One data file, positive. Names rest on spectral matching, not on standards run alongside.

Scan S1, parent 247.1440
60.0816 0.75 C3H10N+; 79.0548 0.02; 81.0705 0.06; 85.0290 0.37; 86.0323 0.15; 91.0548 0.04; 93.0702 0.05; 95.0860 0.06; 107.0860 0.02; 118.0653 0.26 C8H8N+; 121.1014 0.02; 124.0871 0.07; 135.1171 0.04; 142.0655 0.02; 143.0730 0.02; 144.0810 0.18 C10H10N+; 146.0602 0.83 C9H8NO+; 170.0602 0.05 C11H8NO+ loss of C3H11NO; 188.0708 1.00 C11H10NO2+ loss of C3H9N; 188.0986 0.04; 224.8988 0.02; 247.1441 0.08 precursor
Best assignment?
Tentative: Hypaphorine (C14H18N2O2, [M+H]+), C[N+](C)(C)C(Cc1c[nH]c2ccccc12)C(=O)[O-], or a close isomer. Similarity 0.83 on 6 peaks. Eluted at 120 s.

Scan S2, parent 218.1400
55.9353 0.12; 56.0503 0.14 C3H6N+; 56.9656 0.07; 60.0817 0.09 C3H10N+; 62.9826 0.10; 70.0658 0.11 C4H8N+; 84.0813 0.14 C5H10N+; 85.0290 1.00 C4H5O2+; 100.0762 0.07 C5H10NO+; 102.0555 0.19 C4H8NO2+; 126.0916 0.09 C7H12NO+ loss of C3H8O3; 128.0708 0.11 C6H10NO2+ loss of C4H10O2; 128.9509 0.10; 130.0867 0.13 C6H12NO2+ loss of C4H8O2; 145.0756 0.10; 159.0655 0.08 C7H11O4+ loss of C3H9N; 172.0972 0.27 C8H14NO3+ loss of C2H6O; 174.0866 0.10; 176.9716 0.13; 194.9440 0.14; 200.1280 0.13 C10H18NO3+ loss of H2O; 218.1386 0.48 precursor
Annotation?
Ion formula C10H20NO4+; adduct and structure open. Confidence 0.96. Eluted at 37 s.

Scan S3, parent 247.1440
55.0550 0.04; 60.0816 0.66 C3H10N+; 67.0549 0.04; 79.0552 0.05; 81.0704 0.08; 85.0290 0.30; 86.0322 0.15; 91.0548 0.04; 93.0705 0.15; 95.0860 0.04; 107.0859 0.09; 118.0652 0.23 C8H8N+; 121.1013 0.12; 124.0869 0.09; 135.1172 0.08; 144.0812 0.15 C10H10N+; 146.0601 0.82 C9H8NO+; 170.0599 0.06 C11H8NO+ loss of C3H11NO; 188.0708 1.00 C11H10NO2+ loss of C3H9N; 224.8987 0.08; 224.9272 0.07; 247.1428 0.10 precursor
Best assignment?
Formula C14H18N2O2, ion [M+H]+. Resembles Hypaphorine (C[N+](C)(C)C(Cc1c[nH]c2ccccc12)C(=O)[O-]) but not peak for peak; possibly an isomer. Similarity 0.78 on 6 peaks. Eluted at 110 s.

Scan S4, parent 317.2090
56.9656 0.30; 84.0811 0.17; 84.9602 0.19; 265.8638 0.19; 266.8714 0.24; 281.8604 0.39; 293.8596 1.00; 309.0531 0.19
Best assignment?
No confident match or formula. Eluted at 74 s.

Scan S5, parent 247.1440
60.0816 0.73 C3H10N+; 79.0550 0.07; 81.0706 0.09; 85.0290 0.43; 86.0323 0.21; 91.0547 0.06 C7H7+; 93.0705 0.07; 95.0860 0.08; 105.0341 0.03; 107.0858 0.05; 118.0654 0.31 C8H8N+; 121.1015 0.07; 124.0872 0.07; 135.1172 0.07; 144.0807 0.22 C10H10N+; 146.0601 0.86 C9H8NO+; 170.0601 0.08 C11H8NO+ loss of C3H11NO; 188.0708 1.00 C11H10NO2+ loss of C3H9N; 188.0984 0.03; 224.8990 0.03; 224.9270 0.07; 247.1439 0.12 precursor
Which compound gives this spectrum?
Level 3: C14H18N2O2 | [M+H]+ | Hypaphorine or isomer | C[N+](C)(C)C(Cc1c[nH]c2ccccc12)C(=O)[O-]. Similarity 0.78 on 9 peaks. Eluted at 118 s.

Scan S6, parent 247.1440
57.0707 0.04; 60.0816 0.64 C3H10N+; 79.0549 0.05; 81.0704 0.05; 85.0290 0.56; 86.0323 0.23; 91.0549 0.03; 93.0704 0.06; 95.0860 0.06; 105.0340 0.05; 107.0859 0.05; 118.0655 0.23 C8H8N+; 121.1012 0.05; 124.0870 0.09; 135.1171 0.05; 144.0810 0.13 C10H10N+; 146.0602 0.60 C9H8NO+; 170.0602 0.07 C11H8NO+ loss of C3H11NO; 188.0708 1.00 C11H10NO2+ loss of C3H9N; 188.0998 0.07; 224.8996 0.03; 247.1440 0.09 precursor
Identity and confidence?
C14H18N2O2, [M+H]+: Hypaphorine or an isomer (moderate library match). C[N+](C)(C)C(Cc1c[nH]c2ccccc12)C(=O)[O-]. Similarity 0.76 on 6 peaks. Eluted at 125 s.

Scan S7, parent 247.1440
60.0816 0.70 C3H10N+; 79.0549 0.04; 81.0705 0.02; 85.0290 0.31; 86.0323 0.17; 93.0705 0.04; 95.0861 0.04; 105.0340 0.02; 107.0861 0.04; 118.0655 0.27 C8H8N+; 121.1016 0.04; 124.0871 0.06; 135.1168 0.04; 143.0736 0.03; 144.0809 0.16 C10H10N+; 146.0602 0.84 C9H8NO+; 170.0603 0.06 C11H8NO+ loss of C3H11NO; 188.0708 1.00 C11H10NO2+ loss of C3H9N; 188.0987 0.03; 207.0132 0.03; 224.9271 0.03; 247.1437 0.09 precursor
What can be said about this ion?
Level 3: C14H18N2O2 | [M+H]+ | Hypaphorine or isomer | C[N+](C)(C)C(Cc1c[nH]c2ccccc12)C(=O)[O-]. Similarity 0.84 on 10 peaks. Eluted at 122 s.

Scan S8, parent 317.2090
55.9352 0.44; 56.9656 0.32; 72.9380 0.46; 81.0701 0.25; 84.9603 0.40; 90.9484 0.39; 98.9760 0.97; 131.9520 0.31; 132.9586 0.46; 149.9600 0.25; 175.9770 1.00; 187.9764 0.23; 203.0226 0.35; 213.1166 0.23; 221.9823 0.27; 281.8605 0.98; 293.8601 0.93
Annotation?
Unassigned. Eluted at 63 s.

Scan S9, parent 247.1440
60.0816 0.64 C3H10N+; 67.0550 0.04; 79.0550 0.04; 81.0705 0.04; 85.0290 0.38; 86.0323 0.22; 91.0549 0.04 C7H7+; 93.0706 0.03; 95.0860 0.04; 105.0339 0.05; 107.0860 0.04; 118.0655 0.28 C8H8N+; 121.1015 0.04; 124.0872 0.07; 142.0657 0.04 C10H8N+; 143.0733 0.02; 144.0808 0.15 C10H10N+; 146.0602 0.80 C9H8NO+; 170.0598 0.07 C11H8NO+ loss of C3H11NO; 188.0708 1.00 C11H10NO2+ loss of C3H9N; 188.0998 0.06; 247.1439 0.08 precursor
Identity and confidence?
Formula C14H18N2O2, ion [M+H]+. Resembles Hypaphorine (C[N+](C)(C)C(Cc1c[nH]c2ccccc12)C(=O)[O-]) but not peak for peak; possibly an isomer. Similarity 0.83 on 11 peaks. Eluted at 123 s.

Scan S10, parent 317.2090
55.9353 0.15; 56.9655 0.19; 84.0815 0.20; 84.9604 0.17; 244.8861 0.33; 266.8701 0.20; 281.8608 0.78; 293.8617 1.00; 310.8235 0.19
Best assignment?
No confident match or formula. Eluted at 86 s.

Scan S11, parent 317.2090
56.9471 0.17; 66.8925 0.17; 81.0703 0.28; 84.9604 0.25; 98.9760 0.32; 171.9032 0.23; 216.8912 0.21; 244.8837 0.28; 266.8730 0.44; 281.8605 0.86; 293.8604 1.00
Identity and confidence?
Unassigned. Eluted at 78 s.

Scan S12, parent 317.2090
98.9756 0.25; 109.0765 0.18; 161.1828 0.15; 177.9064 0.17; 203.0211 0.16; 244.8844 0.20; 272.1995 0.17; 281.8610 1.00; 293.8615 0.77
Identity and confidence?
No annotation. Eluted at 72 s.

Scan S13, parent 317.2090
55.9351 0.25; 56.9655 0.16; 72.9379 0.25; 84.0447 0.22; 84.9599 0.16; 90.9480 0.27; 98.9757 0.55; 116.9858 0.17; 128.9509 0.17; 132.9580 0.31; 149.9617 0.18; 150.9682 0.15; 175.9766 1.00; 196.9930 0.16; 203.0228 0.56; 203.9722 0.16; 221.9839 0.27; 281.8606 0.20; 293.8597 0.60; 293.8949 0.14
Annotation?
Not annotated. Eluted at 65 s.

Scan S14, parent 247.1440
60.0816 0.66 C3H10N+; 67.0549 0.05; 79.0548 0.03; 81.0704 0.07; 85.0290 0.37; 86.0324 0.19; 91.0548 0.03; 93.0703 0.07; 95.0859 0.08; 107.0855 0.03; 118.0655 0.24 C8H8N+; 121.1012 0.03; 124.0871 0.07; 135.1166 0.06; 144.0810 0.18 C10H10N+; 146.0602 0.84 C9H8NO+; 170.0602 0.07 C11H8NO+ loss of C3H11NO; 188.0709 1.00 C11H10NO2+ loss of C3H9N; 188.0973 0.04; 224.8990 0.03; 224.9265 0.07; 247.1433 0.11 precursor
Annotation?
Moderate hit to Hypaphorine, C[N+](C)(C)C(Cc1c[nH]c2ccccc12)C(=O)[O-]; C14H18N2O2 as [M+H]+. The formula is firmer than the structure. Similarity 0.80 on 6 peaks. Eluted at 116 s.

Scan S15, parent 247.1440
57.0707 0.03; 60.0816 0.77 C3H10N+; 67.0549 0.05; 81.0704 0.03; 85.0290 0.41; 86.0323 0.21; 91.0545 0.05; 93.0703 0.07; 95.0859 0.06; 107.0859 0.05; 118.0654 0.29 C8H8N+; 121.1012 0.06; 124.0871 0.06; 135.1169 0.06; 144.0811 0.19 C10H10N+; 146.0601 0.79 C9H8NO+; 170.0598 0.05 C11H8NO+ loss of C3H11NO; 188.0709 1.00 C11H10NO2+ loss of C3H9N; 188.0986 0.05; 224.8990 0.05; 224.9268 0.06; 247.1431 0.10 precursor
What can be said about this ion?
Formula C14H18N2O2, ion [M+H]+. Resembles Hypaphorine (C[N+](C)(C)C(Cc1c[nH]c2ccccc12)C(=O)[O-]) but not peak for peak; possibly an isomer. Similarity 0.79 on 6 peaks. Eluted at 119 s.

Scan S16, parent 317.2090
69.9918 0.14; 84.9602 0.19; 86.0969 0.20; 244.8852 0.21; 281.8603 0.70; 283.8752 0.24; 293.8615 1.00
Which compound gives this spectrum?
No confident match or formula. Eluted at 81 s.

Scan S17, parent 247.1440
55.0551 0.04; 55.9353 0.03; 60.0816 0.56 C3H10N+; 67.0549 0.06; 79.0549 0.04; 81.0706 0.07; 85.0290 0.36; 86.0323 0.17; 91.0546 0.04; 93.0707 0.11; 95.0860 0.09; 107.0860 0.08; 118.0656 0.27 C8H8N+; 121.1016 0.11; 124.0871 0.11; 135.1164 0.04; 144.0807 0.15 C10H10N+; 146.0602 0.79 C9H8NO+; 170.0605 0.04 C11H8NO+ loss of C3H11NO; 188.0708 1.00 C11H10NO2+ loss of C3H9N; 224.9275 0.09; 247.1457 0.03 precursor
Annotation?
Level 3: C14H18N2O2 | [M+H]+ | Hypaphorine or isomer | C[N+](C)(C)C(Cc1c[nH]c2ccccc12)C(=O)[O-]. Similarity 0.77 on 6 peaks. Eluted at 112 s.

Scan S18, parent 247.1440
60.0816 0.65 C3H10N+; 67.0549 0.03; 79.0550 0.06; 81.0705 0.06; 84.9602 0.04; 85.0289 0.28; 86.0323 0.13; 91.0547 0.03 C7H7+; 93.0705 0.07; 95.0859 0.10; 107.0861 0.07; 118.0655 0.25 C8H8N+; 121.1014 0.03; 124.0872 0.13; 135.1174 0.05; 144.0810 0.18 C10H10N+; 146.0602 0.78 C9H8NO+; 149.1321 0.03; 170.0603 0.08 C11H8NO+ loss of C3H11NO; 188.0708 1.00 C11H10NO2+ loss of C3H9N; 224.9273 0.07; 247.1432 0.09 precursor
Identity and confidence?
[M+H]+ of C14H18N2O2. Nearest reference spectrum Hypaphorine, C[N+](C)(C)C(Cc1c[nH]c2ccccc12)C(=O)[O-]; the fit is partial, so an isomer is as likely. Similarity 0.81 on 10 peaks. Eluted at 115 s.

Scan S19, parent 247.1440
60.0816 0.64 C3H10N+; 67.0550 0.04; 79.0548 0.08; 81.0704 0.04; 84.9602 0.06; 85.0289 0.33; 86.0324 0.16; 93.0705 0.09; 95.0860 0.07; 107.0858 0.07; 118.0655 0.26 C8H8N+; 121.1014 0.09; 124.0872 0.08; 135.1171 0.07; 144.0808 0.13 C10H10N+; 146.0602 0.76 C9H8NO+; 149.1332 0.04; 170.0599 0.04 C11H8NO+ loss of C3H11NO; 188.0708 1.00 C11H10NO2+ loss of C3H9N; 224.9001 0.08; 224.9276 0.09; 247.1432 0.08 precursor
Best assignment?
Tentative: Hypaphorine (C14H18N2O2, [M+H]+), C[N+](C)(C)C(Cc1c[nH]c2ccccc12)C(=O)[O-], or a close isomer. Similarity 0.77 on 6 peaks. Eluted at 111 s.

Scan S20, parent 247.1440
60.0816 0.58 C3H10N+; 67.0550 0.09 C5H7+; 79.0548 0.08 C6H7+; 81.0704 0.10 C6H9+; 85.0290 1.00 C4H5O2+; 86.0323 0.43; 91.0545 0.07 C7H7+; 93.0704 0.11 C7H9+; 95.0859 0.09 C7H11+; 105.0339 0.04; 107.0859 0.10 C8H11+; 118.0654 0.19 C8H8N+; 121.1014 0.10 C9H13+; 124.0871 0.18; 135.1171 0.08 C10H15+; 144.0806 0.13 C10H10N+; 146.0601 0.67 C9H8NO+; 188.0708 0.85 C11H10NO2+ loss of C3H9N; 188.0998 0.09; 224.9003 0.04; 224.9270 0.09; 247.1456 0.06 precursor
Best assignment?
Ion formula C14H19N2O2+; adduct and structure open. Confidence 1.00. Eluted at 126 s.

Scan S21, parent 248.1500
69.0341 0.05 C4H5O+; 69.0706 0.03; 72.0814 0.09 C4H10N+; 72.9378 0.03; 73.0291 0.03; 73.0846 0.06; 84.0449 0.07 C4H6NO+; 84.0813 0.03; 85.0289 0.06 C4H5O2+; 85.0484 0.04; 86.0970 0.39 C5H12N+; 97.0289 0.03; 98.0969 0.16 C6H12N+; 99.0445 0.03; 118.0865 0.05 C5H12NO2+; 119.0898 0.05; 128.1073 0.04 C7H14NO+; 185.1003 0.03; 212.1283 0.03; 224.9270 0.03; 230.1388 1.00 C11H20NO4+ loss of H2O; 248.1489 0.10 precursor
Identity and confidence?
Ion C11H22NO5+, likely [M+H]+ of C11H21NO5; structure open. Confidence 0.96. Eluted at 37 s.
Candidates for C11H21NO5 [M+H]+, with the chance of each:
OCC1OC(O)(CN2CCCCC2)C(O)C1O (12%)
2-(hydroxymethyl)-6-piperidin-1-yloxane-3,4,5-triol, OCC1OC(N2CCCCC2)C(O)C(O)C1O (5%)
something else (83%)

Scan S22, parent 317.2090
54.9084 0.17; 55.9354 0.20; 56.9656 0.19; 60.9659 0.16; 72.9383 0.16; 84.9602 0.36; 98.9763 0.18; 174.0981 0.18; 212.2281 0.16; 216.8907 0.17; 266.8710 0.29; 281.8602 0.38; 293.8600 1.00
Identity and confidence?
No annotation. Eluted at 79 s.

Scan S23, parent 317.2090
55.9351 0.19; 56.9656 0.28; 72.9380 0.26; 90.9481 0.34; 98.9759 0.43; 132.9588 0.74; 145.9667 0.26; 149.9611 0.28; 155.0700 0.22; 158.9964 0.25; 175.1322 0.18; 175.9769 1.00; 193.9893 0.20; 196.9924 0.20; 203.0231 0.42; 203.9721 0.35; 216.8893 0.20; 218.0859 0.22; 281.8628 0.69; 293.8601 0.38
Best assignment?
Not annotated. Eluted at 64 s.

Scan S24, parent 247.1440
55.9352 0.03; 60.0816 0.68 C3H10N+; 67.0549 0.08; 79.0548 0.04; 81.0705 0.12; 85.0290 0.22; 86.0324 0.14; 93.0705 0.10; 95.0859 0.10; 107.0860 0.04; 118.0656 0.27 C8H8N+; 121.1014 0.08; 124.0872 0.14; 135.1171 0.09; 144.0808 0.15 C10H10N+; 146.0602 0.84 C9H8NO+; 149.1329 0.07; 170.0604 0.05 C11H8NO+ loss of C3H11NO; 188.0708 1.00 C11H10NO2+ loss of C3H9N; 224.9000 0.07; 224.9277 0.10; 247.1450 0.06 precursor
What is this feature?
Tentative: Hypaphorine (C14H18N2O2, [M+H]+), C[N+](C)(C)C(Cc1c[nH]c2ccccc12)C(=O)[O-], or a close isomer. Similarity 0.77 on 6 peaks. Eluted at 109 s.

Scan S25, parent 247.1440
60.0816 0.68 C3H10N+; 67.0550 0.08; 79.0548 0.06; 81.0705 0.10; 85.0290 0.35; 86.0324 0.13; 91.0548 0.04; 93.0704 0.15; 95.0860 0.08; 107.0857 0.03; 118.0653 0.29 C8H8N+; 121.1018 0.08; 124.0871 0.12; 135.1172 0.04; 144.0811 0.22 C10H10N+; 146.0602 0.81 C9H8NO+; 149.1330 0.03; 170.0606 0.07 C11H8NO+ loss of C3H11NO; 188.0708 1.00 C11H10NO2+ loss of C3H9N; 224.8995 0.08; 224.9276 0.10; 247.1454 0.06 precursor
Annotation?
C14H18N2O2, [M+H]+: Hypaphorine or an isomer (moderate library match). C[N+](C)(C)C(Cc1c[nH]c2ccccc12)C(=O)[O-]. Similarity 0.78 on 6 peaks. Eluted at 114 s.

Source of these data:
Source: Papio
Mass spectrometer: Q Exactive
Preparation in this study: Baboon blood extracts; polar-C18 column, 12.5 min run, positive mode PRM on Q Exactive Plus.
Material: blood
Method: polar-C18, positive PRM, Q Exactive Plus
Data set: Massive UTEP BB Pos PRM 04192019
